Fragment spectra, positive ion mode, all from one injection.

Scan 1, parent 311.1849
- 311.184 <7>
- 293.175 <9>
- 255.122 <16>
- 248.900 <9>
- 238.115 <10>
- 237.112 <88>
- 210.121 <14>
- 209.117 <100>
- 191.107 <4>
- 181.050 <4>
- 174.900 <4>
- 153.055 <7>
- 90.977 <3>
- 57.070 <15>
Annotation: Ion formula probably C17H27O5+. RT = 4.6 min.
Assigned peaks: 311.184 precursor | 293.175 C17H25O4+ loss of H2O | 255.122 C13H19O5+ loss of C4H8 | 237.112 C13H17O4+ loss of C4H10O | 209.117 C12H17O3+ | 181.050 C9H9O4+ | 153.055 C8H9O3+ | 57.070 C4H9+

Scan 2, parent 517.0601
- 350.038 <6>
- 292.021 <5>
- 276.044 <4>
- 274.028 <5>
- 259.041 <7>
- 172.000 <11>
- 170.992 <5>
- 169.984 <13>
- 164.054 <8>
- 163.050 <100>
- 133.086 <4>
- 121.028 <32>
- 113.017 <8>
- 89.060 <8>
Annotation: No confident match or formula. RT = 4.1 min

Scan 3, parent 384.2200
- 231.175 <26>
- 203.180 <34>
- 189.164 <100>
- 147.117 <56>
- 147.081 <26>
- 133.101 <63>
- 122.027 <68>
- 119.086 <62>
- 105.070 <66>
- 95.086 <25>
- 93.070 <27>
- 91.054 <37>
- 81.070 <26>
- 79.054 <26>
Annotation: Likely formula C20H33NO4S ([M+H]+, ion C20H34NO4S+). RT = 4.5 min.
Assigned peaks: 231.175 C16H23O+ | 203.180 C15H23+ | 189.164 C14H21+ | 147.117 C11H15+ | 147.081 C10H11O+ | 133.101 C10H13+ | 122.027 C3H8NO2S+ | 119.086 C9H11+ | 105.070 C8H9+ | 95.086 C7H11+ | 93.070 C7H9+ | 91.054 C7H7+ | 81.070 C6H9+ | 79.054 C6H7+

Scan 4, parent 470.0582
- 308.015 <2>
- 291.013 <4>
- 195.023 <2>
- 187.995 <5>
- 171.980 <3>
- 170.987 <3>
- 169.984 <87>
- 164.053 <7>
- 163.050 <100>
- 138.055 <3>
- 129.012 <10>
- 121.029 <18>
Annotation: No annotation. RT = 4.3 min

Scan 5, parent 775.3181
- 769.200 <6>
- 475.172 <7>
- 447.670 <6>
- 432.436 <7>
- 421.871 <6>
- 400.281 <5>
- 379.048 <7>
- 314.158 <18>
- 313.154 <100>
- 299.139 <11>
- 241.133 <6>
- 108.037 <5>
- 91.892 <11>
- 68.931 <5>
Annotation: Likely formula C40H46N4O12 ([M+H]+, ion C40H47N4O12+). Class: Tetrapyrroles and derivatives. RT = 4.5 min.
Assigned peaks: 475.172 C23H27N2O9+ | 313.154 C18H21N2O3+ | 299.139 C17H19N2O3+ | 241.133 C15H17N2O+

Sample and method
Sample origin: Homo sapiens
Mass spectrometer: Q Exactive
Preparation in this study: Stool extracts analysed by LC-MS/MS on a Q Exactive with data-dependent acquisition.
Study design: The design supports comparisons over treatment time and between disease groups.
Sample: material: feces; time: week 0; clinical group: Crohn's disease
Title: Untargeted Metabolomics Samples UCSD
MassIVE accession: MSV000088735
